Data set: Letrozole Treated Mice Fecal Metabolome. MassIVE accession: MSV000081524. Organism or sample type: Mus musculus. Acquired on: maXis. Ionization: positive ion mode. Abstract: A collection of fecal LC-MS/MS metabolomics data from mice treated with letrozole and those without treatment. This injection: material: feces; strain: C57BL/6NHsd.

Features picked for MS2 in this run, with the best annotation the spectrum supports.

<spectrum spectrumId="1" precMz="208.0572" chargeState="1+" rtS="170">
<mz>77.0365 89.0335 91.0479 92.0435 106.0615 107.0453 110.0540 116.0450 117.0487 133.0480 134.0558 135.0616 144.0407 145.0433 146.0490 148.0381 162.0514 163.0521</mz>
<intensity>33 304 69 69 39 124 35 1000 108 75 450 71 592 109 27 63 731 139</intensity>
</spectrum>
Ion formula C8H11NNaO4+; adduct and structure open. Another ion of the same compound would help confirm this.
Fragment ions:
  107.0453 C5H8NaO+ (loss of C3H3NO3)
  116.0450 C6H7NNa+ (loss of C2H4O4)
  133.0480 C5H9O4+ (loss of C3H2NNa)
  134.0558 C6H9NNaO+ (loss of C2H2O3)
  144.0407 C7H7NNaO+ (loss of CH2O2 + H2O)
  148.0381 C8H6NO2+ (loss of H5NaO2)
  162.0514 C7H9NNaO2+ (loss of CH2O2)

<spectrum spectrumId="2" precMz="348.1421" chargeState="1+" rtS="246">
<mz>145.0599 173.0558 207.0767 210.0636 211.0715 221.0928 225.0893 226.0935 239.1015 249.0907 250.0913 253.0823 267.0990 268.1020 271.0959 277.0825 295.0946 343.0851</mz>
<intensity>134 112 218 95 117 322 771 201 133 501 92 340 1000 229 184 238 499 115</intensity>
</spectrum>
C18H22NO6+; most likely C18H18O6 as [M+NH4]+. No structure assigned.
Fragment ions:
  211.0715 C14H11O2+ (loss of C4H11NO4)
  221.0928 C16H13O+ (loss of C2H9NO5)
  225.0893 C15H13O2+ (loss of C3H9NO4)
  253.0823 C16H13O3+ (loss of C2H9NO3)
  267.0990 C17H15O3+ (loss of CH7NO3)
  277.0825 C18H13O3+ (loss of H9NO3)
  295.0946 C18H15O4+ (loss of 2 H2O + NH3)

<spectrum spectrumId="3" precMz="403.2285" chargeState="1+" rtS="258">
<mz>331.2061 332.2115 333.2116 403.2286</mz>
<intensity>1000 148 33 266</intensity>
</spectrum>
C18H36NaO8+; most likely C18H36O8 as [M+Na]+. No structure assigned.
Chance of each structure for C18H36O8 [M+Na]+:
  CCC(C)COCCOCCOCCOCCOCCOCCC(=O)O (24%)
  CC(O)COC(C)COC(C)COC(C)COC(C)COCCC(=O)O (23%)
  CCCCCOCCOCCOCCOCCOCCOCCC(=O)O (4%)
  not listed (49%)

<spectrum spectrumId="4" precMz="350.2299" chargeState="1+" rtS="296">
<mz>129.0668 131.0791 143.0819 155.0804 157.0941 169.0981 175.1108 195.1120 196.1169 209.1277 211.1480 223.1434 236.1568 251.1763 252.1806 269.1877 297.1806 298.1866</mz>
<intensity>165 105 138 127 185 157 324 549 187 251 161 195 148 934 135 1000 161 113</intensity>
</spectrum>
C20H32NO4+; most likely C20H28O4 as [M+NH4]+. No structure assigned.
Chance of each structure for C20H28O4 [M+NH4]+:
  CC(CO)c1ccc2c(c1)C(O)CC1C(C)(C(=O)O)CCCC21C (16%)
  CC(C)(O)c1ccc2c(c1)C(O)CC1C(C)(C(=O)O)CCCC21C (14%)
  CC(C)(O)c1ccc2c(c1)CCC1C(C)(C(=O)O)CCC(O)C21C (3%)
  CC(CO)c1ccc2c(c1)CCC1C(C)(C(=O)O)CCC(O)C21C (3%)
  1beta,7beta-Dihydroxydehydroabietic acid, CC(C)c1ccc2c(c1)C(O)CC1C(C)(C(=O)O)CCC(O)C21C (3%)
  not listed (61%)
Fragment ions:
  169.0981 C13H13+ (loss of C7H19NO4)
  175.1108 C12H15O+ (loss of C8H17NO3)
  251.1763 C19H23+ (loss of CH9NO4)
  269.1877 C19H25O+ (loss of CH7NO3)
  297.1806 C20H25O2+ (loss of 2 H2O + NH3)

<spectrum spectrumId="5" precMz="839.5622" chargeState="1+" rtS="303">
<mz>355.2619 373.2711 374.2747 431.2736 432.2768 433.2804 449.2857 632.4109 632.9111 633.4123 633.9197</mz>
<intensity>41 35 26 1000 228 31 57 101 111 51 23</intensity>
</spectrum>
Ion formula C48H80NaO10+; adduct and structure open.
Fragment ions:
  449.2857 C26H41O6+

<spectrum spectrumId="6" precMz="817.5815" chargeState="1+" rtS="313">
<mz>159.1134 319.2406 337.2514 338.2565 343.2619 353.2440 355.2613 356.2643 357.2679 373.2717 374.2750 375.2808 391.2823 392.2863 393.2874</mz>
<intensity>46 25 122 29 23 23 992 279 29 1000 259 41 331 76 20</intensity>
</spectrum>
Ion formula C48H81O10+; adduct and structure open.
Fragment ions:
  355.2613 C24H35O2+
  373.2717 C24H37O3+
  391.2823 C24H39O4+

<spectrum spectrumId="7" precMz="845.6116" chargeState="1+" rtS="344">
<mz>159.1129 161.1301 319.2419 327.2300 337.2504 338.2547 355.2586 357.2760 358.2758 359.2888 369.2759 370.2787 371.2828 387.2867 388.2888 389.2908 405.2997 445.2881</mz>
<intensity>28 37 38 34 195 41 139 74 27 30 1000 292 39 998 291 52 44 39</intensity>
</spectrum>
Ion formula C50H85O10+; adduct and structure open.
Chance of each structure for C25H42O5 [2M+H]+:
  Cholic Acid, Methyl Ester, COC(=O)CCC(C)C1CCC2C3C(O)CC4CC(O)CCC4(C)C3CC(O)C12C (30%)
  COC(=O)CCC(C)C1CC(O)C2C3C(O)CC4CC(O)CCC4(C)C3CCC12C (4%)
  COC(=O)CCC(C)C1CCC2C3CCC4(O)CC(O)CCC4(C)C3CC(O)C12C (3%)
  not listed (63%)
Fragment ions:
  337.2504 C24H33O+
  355.2586 C24H35O2+
  357.2760 C24H37O2+
  369.2759 C25H37O2+
  387.2867 C25H39O3+

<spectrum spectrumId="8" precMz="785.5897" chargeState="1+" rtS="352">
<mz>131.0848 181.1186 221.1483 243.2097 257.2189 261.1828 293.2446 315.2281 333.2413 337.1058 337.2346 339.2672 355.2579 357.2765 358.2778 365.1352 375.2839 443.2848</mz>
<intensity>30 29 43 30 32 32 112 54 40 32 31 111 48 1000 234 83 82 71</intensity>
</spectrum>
Ion formula C48H81O8+; adduct and structure open.
Chance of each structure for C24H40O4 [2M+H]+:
  Deoxycholic acid, CC(CCC(=O)O)C1CCC2C3CCC4CC(O)CCC4(C)C3CC(O)C12C (30%)
  ChenoDeoxyCholic acid, CC(CCC(=O)O)C1CCC2C3C(O)CC4CC(O)CCC4(C)C3CCC12C (15%)
  CC(CCC(=O)O)C1CCC2C3CCC4CC(O)CCC4(C)C3C(O)CC12C (7%)
  1beta,3alpha-Dihydroxy-5beta-cholan-24-oic Acid, CC(CCC(=O)O)C1CCC2C3CCC4CC(O)CC(O)C4(C)C3CCC12C (7%)
  Hyodeoxycholic acid, CC(CCC(=O)O)C1CCC2C3CC(O)C4CC(O)CCC4(C)C3CCC12C (6%)
  not listed (35%)
Fragment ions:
  293.2446 C19H33O2+
  315.2281 C21H31O2+
  355.2579 C24H35O2+
  357.2765 C24H37O2+
  365.1352 C22H21O5+
  375.2839 C24H39O3+

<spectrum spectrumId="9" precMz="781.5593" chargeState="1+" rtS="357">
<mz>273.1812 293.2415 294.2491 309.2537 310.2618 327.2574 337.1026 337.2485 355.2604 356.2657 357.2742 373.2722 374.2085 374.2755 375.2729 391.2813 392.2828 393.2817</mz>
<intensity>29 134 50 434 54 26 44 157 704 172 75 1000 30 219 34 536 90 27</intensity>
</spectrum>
Ion formula C48H77O8+; adduct and structure open.
Fragment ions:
  309.2537 C23H33+
  337.1026 C20H17O5+
  337.2485 C24H33O+
  355.2604 C24H35O2+
  357.2742 C24H37O2+
  373.2722 C24H37O3+
  391.2813 C24H39O4+

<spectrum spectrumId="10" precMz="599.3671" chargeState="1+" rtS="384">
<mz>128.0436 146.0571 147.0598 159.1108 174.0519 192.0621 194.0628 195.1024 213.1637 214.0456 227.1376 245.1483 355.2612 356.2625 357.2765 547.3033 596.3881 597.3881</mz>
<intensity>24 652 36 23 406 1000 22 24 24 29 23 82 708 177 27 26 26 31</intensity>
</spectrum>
C34H51N2O7+; most likely C34H47NO7 as [M+NH4]+. No structure assigned.
Chance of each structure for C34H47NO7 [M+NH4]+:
  CC(CCC(=O)O)C1CCC2C3C(O)CC4CC(OC(=O)CC5C(=O)Nc6ccccc65)CCC4(C)C3CC(O)C12C (in silico) (15%)
  not listed (85%)
Fragment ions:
  174.0519 C10H8NO2+
  192.0621 C10H10NO3+
  245.1483 C11H21N2O4+
  355.2612 C24H35O2+

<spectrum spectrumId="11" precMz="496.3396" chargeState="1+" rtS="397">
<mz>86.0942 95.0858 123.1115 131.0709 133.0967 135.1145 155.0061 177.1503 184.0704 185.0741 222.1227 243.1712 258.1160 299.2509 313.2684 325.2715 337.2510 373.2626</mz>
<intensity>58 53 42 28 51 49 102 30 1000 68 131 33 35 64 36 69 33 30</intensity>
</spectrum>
Ion formula C24H51NO7P+; adduct and structure open.
Fragment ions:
  135.1145 C10H15+
  184.0704 C5H15NO4P+
  222.1227 C9H21NO3P+
  325.2715 C20H37O3+ (loss of C4H14NO4P)

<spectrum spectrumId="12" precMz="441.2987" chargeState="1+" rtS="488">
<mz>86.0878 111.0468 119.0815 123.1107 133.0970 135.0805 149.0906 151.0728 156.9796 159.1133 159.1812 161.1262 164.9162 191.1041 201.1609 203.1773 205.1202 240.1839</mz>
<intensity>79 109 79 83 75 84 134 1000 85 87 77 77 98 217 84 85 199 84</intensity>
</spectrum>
Ion formula C28H41O4+; adduct and structure open.
Fragment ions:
  151.0728 C9H11O2+
  191.1041 C12H15O2+
  201.1609 C15H21+
  203.1773 C15H23+
  205.1202 C13H17O2+

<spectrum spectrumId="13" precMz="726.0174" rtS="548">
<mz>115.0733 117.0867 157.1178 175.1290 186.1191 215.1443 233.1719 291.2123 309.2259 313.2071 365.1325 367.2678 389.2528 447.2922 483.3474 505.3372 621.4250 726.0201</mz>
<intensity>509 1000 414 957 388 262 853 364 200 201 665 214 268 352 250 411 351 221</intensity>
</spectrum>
Not annotated.

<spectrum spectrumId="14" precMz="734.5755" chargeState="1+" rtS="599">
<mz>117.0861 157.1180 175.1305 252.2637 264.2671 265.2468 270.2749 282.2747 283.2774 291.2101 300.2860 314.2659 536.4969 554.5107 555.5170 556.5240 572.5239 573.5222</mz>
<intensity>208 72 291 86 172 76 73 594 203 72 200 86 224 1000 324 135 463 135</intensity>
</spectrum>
C40H80NO10+; most likely C40H79NO10 as [M+H]+. No structure assigned.
Fragment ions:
  175.1305 C9H19O3+
  264.2671 C18H34N+
  270.2749 C17H36NO+
  282.2747 C18H36NO+
  300.2860 C18H38NO2+
  314.2659 C18H36NO3+
  536.4969 C34H66NO3+ (loss of C6H14O7)
  554.5107 C34H68NO4+ (loss of C6H12O6)
  556.5240 C34H70NO4+ (loss of C6H10O6)
